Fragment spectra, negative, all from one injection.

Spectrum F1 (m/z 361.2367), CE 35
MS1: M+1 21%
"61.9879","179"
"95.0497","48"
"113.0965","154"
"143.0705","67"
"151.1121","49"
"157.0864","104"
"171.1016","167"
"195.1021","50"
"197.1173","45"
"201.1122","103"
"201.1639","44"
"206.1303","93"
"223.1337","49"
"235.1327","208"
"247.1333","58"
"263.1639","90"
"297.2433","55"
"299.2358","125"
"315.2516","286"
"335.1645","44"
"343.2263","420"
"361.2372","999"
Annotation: Composition C22H33O4-; not identified further. (p = 0.99). Retention time: 103 s.
Peak formulas, by exact mass: 361.2372 C22H33O4- precursor | 343.2263 C22H31O3- loss of H2O | 299.2358 C21H31O- loss of CH2O3 | 263.1639 C16H23O3- loss of C6H10O | 247.1333 C15H19O3- | 235.1327 C14H19O3- | 223.1337 C13H19O3- | 201.1639 C15H21- | 201.1122 C10H17O4- | 197.1173 C11H17O3- | 195.1021 C11H15O3- | 171.1016 C9H15O3- | 157.0864 C8H13O3- | 151.1121 C10H15O- | 143.0705 C7H11O3- | 113.0965 C7H13O- | 95.0497 C6H7O-

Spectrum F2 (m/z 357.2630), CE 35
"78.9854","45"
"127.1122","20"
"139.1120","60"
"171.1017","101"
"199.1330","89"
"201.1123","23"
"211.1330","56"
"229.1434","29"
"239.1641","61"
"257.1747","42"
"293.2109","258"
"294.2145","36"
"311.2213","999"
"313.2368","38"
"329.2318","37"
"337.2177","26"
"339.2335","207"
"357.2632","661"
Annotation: Likely formula C20H38O5 ([M-H]-, ion C20H37O5-). Likely class: Fatty Acyls. (p = 1.00). Retention time: 102 s.
Peak formulas, by exact mass: 357.2632 C20H37O5- precursor | 311.2213 C18H31O4- loss of C2H6O | 293.2109 C18H29O3- loss of C2H8O2 | 257.1747 C14H25O4- | 239.1641 C14H23O3- | 211.1330 C12H19O3- | 199.1330 C11H19O3- | 171.1017 C9H15O3- | 139.1120 C9H15O-

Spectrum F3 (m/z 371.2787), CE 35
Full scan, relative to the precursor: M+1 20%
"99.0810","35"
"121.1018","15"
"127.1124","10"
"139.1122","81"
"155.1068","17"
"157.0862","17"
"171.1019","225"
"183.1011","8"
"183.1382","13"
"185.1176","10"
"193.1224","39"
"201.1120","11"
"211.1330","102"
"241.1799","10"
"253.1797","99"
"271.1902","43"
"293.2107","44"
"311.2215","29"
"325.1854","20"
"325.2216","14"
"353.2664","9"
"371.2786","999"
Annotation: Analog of FA 18:1;O3; mass difference +42.0470, +C3H6. Ion C21H39O5-, neutral C21H40O5. Treat the relationship as a lead only. Retention time: 107 s.
Peak formulas, by exact mass: 371.2786 C21H39O5- precursor | 353.2664 C21H37O4- loss of H2O | 311.2215 C18H31O4- loss of C3H8O | 293.2107 C18H29O3- loss of C3H10O2 | 271.1902 C15H27O4- | 253.1797 C15H25O3- | 241.1799 C14H25O3- | 211.1330 C12H19O3- | 201.1120 C10H17O4- | 193.1224 C12H17O2- | 183.1382 C11H19O2- | 171.1019 C9H15O3- | 155.1068 C9H15O2- | 139.1122 C9H15O- | 127.1124 C8H15O-

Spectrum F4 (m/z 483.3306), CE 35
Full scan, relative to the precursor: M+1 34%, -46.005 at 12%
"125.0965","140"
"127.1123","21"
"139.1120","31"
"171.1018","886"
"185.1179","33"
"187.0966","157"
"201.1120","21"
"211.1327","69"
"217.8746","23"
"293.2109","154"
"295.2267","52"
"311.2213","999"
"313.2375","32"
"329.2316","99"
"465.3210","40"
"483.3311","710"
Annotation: Composition C27H47O7-; not identified further. (p = 0.93). Retention time: 103 s.
Peak formulas, by exact mass: 483.3311 C27H47O7- precursor | 465.3210 C27H45O6- loss of H2O | 329.2316 C18H33O5- | 311.2213 C18H31O4- | 295.2267 C18H31O3- | 293.2109 C18H29O3- | 211.1327 C12H19O3- | 187.0966 C9H15O4- | 171.1018 C9H15O3- | 125.0965 C8H13O-

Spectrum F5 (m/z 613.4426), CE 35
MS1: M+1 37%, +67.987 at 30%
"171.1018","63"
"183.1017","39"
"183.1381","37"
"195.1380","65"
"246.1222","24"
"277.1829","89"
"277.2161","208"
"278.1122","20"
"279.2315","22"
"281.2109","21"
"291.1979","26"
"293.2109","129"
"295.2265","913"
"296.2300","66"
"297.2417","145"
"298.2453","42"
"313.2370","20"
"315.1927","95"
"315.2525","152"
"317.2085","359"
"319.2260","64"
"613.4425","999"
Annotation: Composition C36H62NaO6-; not identified further. Another ion of the same compound would help confirm this. (p = 0.95). Retention time: 113 s.
Peak formulas, by exact mass: 613.4425 C36H62NaO6- precursor | 315.2525 C18H35O4- | 195.1380 C12H19O2- | 183.1381 C11H19O2- | 183.1017 C10H15O3- | 171.1018 C9H15O3-

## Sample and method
Species: Homo sapiens
Acquired on: Obitrap ID-X Tribrid
Study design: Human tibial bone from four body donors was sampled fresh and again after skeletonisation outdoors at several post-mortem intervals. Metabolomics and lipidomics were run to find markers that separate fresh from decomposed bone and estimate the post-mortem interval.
Time: 872 days post-mortem
Material: tibial bone
Decomposition stage: Skeletonised
Method: HILIC, negative ESI, metabolomics
Clinical group: deceased body donor
Project: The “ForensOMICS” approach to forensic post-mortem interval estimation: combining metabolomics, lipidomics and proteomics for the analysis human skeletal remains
